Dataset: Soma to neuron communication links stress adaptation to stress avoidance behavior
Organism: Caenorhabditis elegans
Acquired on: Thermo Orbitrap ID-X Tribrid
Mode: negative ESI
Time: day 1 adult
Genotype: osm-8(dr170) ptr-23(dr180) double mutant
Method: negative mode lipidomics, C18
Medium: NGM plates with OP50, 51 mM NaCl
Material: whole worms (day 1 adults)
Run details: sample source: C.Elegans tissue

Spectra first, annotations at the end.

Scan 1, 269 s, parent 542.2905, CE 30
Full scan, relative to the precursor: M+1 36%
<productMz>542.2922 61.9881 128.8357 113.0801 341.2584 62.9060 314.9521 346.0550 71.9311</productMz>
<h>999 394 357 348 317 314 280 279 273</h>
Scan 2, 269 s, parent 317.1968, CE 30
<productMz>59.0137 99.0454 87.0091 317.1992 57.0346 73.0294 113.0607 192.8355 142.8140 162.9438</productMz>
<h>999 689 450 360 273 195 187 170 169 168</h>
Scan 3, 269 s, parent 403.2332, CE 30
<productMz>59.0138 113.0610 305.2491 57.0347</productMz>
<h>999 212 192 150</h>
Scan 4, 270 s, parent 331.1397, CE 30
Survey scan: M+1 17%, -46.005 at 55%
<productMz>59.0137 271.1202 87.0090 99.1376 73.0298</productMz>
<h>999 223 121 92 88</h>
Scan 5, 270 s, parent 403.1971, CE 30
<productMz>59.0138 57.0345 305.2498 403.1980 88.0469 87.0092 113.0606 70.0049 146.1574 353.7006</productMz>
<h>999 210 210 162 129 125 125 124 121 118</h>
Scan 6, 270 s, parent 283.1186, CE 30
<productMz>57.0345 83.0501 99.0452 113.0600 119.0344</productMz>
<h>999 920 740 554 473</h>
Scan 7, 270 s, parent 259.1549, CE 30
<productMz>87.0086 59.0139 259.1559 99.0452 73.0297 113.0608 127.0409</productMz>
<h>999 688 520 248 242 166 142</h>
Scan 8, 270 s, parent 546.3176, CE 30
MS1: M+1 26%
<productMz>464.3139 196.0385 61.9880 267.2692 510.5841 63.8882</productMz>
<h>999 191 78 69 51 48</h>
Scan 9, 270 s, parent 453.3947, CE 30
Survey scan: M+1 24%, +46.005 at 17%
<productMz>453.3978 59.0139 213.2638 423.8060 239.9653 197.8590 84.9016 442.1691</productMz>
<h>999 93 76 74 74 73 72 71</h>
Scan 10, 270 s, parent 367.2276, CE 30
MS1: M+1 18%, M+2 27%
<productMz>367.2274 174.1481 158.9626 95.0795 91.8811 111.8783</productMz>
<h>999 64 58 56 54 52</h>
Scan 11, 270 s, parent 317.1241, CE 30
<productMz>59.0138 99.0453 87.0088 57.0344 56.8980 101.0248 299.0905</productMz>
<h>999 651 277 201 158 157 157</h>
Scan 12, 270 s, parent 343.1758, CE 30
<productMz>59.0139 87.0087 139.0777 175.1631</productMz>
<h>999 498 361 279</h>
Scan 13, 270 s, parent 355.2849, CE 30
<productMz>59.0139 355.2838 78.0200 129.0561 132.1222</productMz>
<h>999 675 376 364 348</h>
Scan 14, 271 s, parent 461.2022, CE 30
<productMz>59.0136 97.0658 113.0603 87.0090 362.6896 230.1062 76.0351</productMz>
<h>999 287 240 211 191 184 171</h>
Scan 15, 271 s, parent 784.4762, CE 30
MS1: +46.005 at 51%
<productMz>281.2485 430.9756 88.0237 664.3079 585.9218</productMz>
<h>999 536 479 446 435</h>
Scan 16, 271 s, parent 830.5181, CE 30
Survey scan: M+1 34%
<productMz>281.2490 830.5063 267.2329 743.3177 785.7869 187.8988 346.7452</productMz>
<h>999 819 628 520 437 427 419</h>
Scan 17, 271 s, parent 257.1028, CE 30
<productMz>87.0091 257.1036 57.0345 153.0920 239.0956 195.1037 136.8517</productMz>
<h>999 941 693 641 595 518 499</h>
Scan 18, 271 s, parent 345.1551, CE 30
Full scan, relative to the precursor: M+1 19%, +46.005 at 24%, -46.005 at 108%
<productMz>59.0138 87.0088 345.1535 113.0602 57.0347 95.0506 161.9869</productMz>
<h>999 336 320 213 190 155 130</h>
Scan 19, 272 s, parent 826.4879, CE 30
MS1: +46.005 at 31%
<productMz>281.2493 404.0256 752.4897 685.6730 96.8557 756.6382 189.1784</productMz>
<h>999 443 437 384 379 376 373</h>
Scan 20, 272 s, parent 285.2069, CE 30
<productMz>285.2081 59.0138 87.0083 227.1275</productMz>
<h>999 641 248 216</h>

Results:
1 (542.2905): Unknown.
2 (317.1968): Composition C16H29O6-; not identified further.
Peaks:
- 317.1992 = precursor
- 113.0607 = C6H9O2-
- 99.0454 = C5H7O2-
- 87.0091 = C3H3O3-
- 73.0294 = C3H5O2-
- 59.0137 = C2H3O2-
- 57.0346 = C3H5O-
3 (403.2332): Composition C20H35O8-; not identified further.
Peaks:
- 113.0610 = C6H9O2-
- 59.0138 = C2H3O2-
- 57.0347 = C3H5O-
4 (331.1397): Composition C15H23O8-; not identified further.
Peaks:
- 87.0090 = C3H3O3-
- 73.0298 = C3H5O2-
- 59.0137 = C2H3O2-
5 (403.1971): Composition C19H31O9-; not identified further.
Peaks:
- 403.1980 = precursor
- 113.0606 = C6H9O2-
- 87.0092 = C3H3O3-
- 59.0138 = C2H3O2-
- 57.0345 = C3H5O-
6 (283.1186): Composition C14H19O6-; not identified further.
Peaks:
- 119.0344 = C4H7O4-
- 113.0600 = C6H9O2-
- 99.0452 = C5H7O2-
- 83.0501 = C5H7O-
- 57.0345 = C3H5O-
7 (259.1549): Composition C13H23O5-; not identified further.
Peaks:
- 259.1559 = precursor
- 127.0409 = C6H7O3-
- 113.0608 = C6H9O2-
- 99.0452 = C5H7O2-
- 87.0086 = C3H3O3-
- 73.0297 = C3H5O2-
- 59.0139 = C2H3O2-
8 (546.3176): Unknown.
9 (453.3947): Not annotated.
10 (367.2276): No confident match or formula.
11 (317.1241): Composition C14H21O8-; not identified further.
Peaks:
- 101.0248 = C4H5O3-
- 99.0453 = C5H7O2-
- 87.0088 = C3H3O3-
- 59.0138 = C2H3O2-
- 57.0344 = C3H5O-
12 (343.1758): Composition C17H27O7-; not identified further.
Peaks:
- 87.0087 = C3H3O3-
- 59.0139 = C2H3O2-
13 (355.2849): Composition C21H39O4-; not identified further.
Peaks:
- 355.2838 = precursor
- 129.0561 = C6H9O3-
- 59.0139 = C2H3O2-
14 (461.2022): Composition C21H33O11-; not identified further.
Peaks:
- 113.0603 = C6H9O2-
- 97.0658 = C6H9O-
- 87.0090 = C3H3O3-
- 59.0136 = C2H3O2-
15 (784.4762): Unassigned.
16 (830.5181): No annotation.
17 (257.1028): Composition C12H17O6-; not identified further.
Peaks:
- 257.1036 = precursor
- 153.0920 = C9H13O2-
- 87.0091 = C3H3O3-
- 57.0345 = C3H5O-
18 (345.1551): Composition C16H25O8-; not identified further.
Peaks:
- 345.1535 = precursor
- 113.0602 = C6H9O2-
- 95.0506 = C6H7O-
- 87.0088 = C3H3O3-
- 59.0138 = C2H3O2-
- 57.0347 = C3H5O-
19 (826.4879): No confident match or formula.
20 (285.2069): Composition C16H29O4-; not identified further.
Peaks:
- 285.2081 = precursor
- 87.0083 = C3H3O3-
- 59.0138 = C2H3O2-
